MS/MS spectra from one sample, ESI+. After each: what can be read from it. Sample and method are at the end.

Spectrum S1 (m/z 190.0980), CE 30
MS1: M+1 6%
95.061; 1000 (C5H7N2+ loss of C5H5NO)
96.045; 393 (C5H6NO+ loss of C5H6N2)
190.098; 800 (C10H12N3O+ precursor)
Assignment: Ion formula C10H12N3O+; adduct and structure open. It comes off at 465 s.

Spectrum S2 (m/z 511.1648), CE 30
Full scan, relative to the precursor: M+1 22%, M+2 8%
217.069; 28 (C7H14NaO6+)
317.085; 12 (C11H18NaO9+ loss of C7H14O6)
379.122; 54 (C13H24NaO11+ loss of C5H8O4)
451.144; 8 (C16H28NaO13+ loss of C2H4O2)
511.164; 1000 (C18H32NaO15+ precursor)
Assignment: Ion formula C18H32NaO15+; adduct and structure open. It comes off at 479 s.

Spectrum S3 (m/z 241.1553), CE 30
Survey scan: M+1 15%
58.066; 11 (C3H8N+ loss of C9H13NO3)
84.081; 7 (C5H10N+ loss of C7H11NO3)
98.097; 9 (C6H12N+ loss of C6H9NO3)
128.032; 5
128.108; 11 (C7H14NO+ loss of C5H7NO2)
196.097; 15 (C10H14NO3+ loss of C2H7N)
241.155; 1000 (C12H21N2O3+ precursor)
Assignment: Ion formula C12H21N2O3+; adduct and structure open. It comes off at 472 s.
Chance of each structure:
- N,N-dimethyl-prolyl-proline, C[N+]1(C)CCCC1C(=O)N1CCCC1C(=O)O as [M]+ (0.30)
- CN(C)CCC=CC(=O)N1CCCC1C(=O)O as [M+H]+ (in silico) (0.03)
- not listed (0.67)

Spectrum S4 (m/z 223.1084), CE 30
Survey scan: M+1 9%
120.082; 10 (C8H10N+ loss of C3H5NO3)
121.089; 60 (C8H11N+•)
148.076; 21 (C9H10NO+ loss of C2H5NO2)
166.087; 50 (C9H12NO2+ loss of C2H3NO)
177.103; 86 (C10H13N2O+ loss of CH2O2)
179.118; 16 (C10H15N2O+ loss of CO2)
198.058; 7
223.108; 1000 (C11H15N2O3+ precursor)
Assignment: Likely formula C11H14N2O3 ([M+H]+, ion C11H15N2O3+). Likely class: Carboxylic acids and derivatives. It comes off at 480 s.

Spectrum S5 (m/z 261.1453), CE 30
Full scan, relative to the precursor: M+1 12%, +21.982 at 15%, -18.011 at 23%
84.045; 323 (C4H6NO+ loss of C7H15NO4)
86.097; 390 (C5H12N+ loss of C6H9NO5)
102.055; 116 (C4H8NO2+ loss of C7H13NO3)
129.066; 146 (C5H9N2O2+ loss of C6H12O3)
132.102; 385 (C6H14NO2+ loss of C5H7NO3)
143.034; 348 (C6H7O4+ loss of C5H14N2O)
197.129; 1000 (C10H17N2O2+ loss of CH2O2 + H2O)
197.888; 34
202.072; 75 (C8H12NO5+ loss of C3H9N)
225.125; 76 (C11H17N2O3+ loss of 2 H2O)
243.135; 645 (C11H19N2O4+ loss of H2O)
261.146; 337 (C11H21N2O5+ precursor)
Assignment: Likely formula C11H20N2O5 ([M+H]+, ion C11H21N2O5+). It comes off at 479 s.
Chance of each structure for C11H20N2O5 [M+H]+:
- Glu-Leu, CC(C)CC(NC(=O)C(N)CCC(=O)O)C(=O)O (0.50)
- glutamylisoleucine, CCC(C)C(NC(=O)C(N)CCC(=O)O)C(=O)O (0.04)
- not listed (0.46)

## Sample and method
Organism or sample type: Homo sapiens
Mass spectrometer: Thermo Q Exactive Plus Orbitrap
Study design: Jejunal lumen fluid was sampled from one human subject at about 30 minute intervals over 8 hours. Metabolite profiles across time give insight into gastrointestinal function, with diet and acetaminophen intake recorded.
Time: time point 14
Material: jejunum lumen supernatant
Method: HILIC, positive mode
Run details: factor: Time point 14
Data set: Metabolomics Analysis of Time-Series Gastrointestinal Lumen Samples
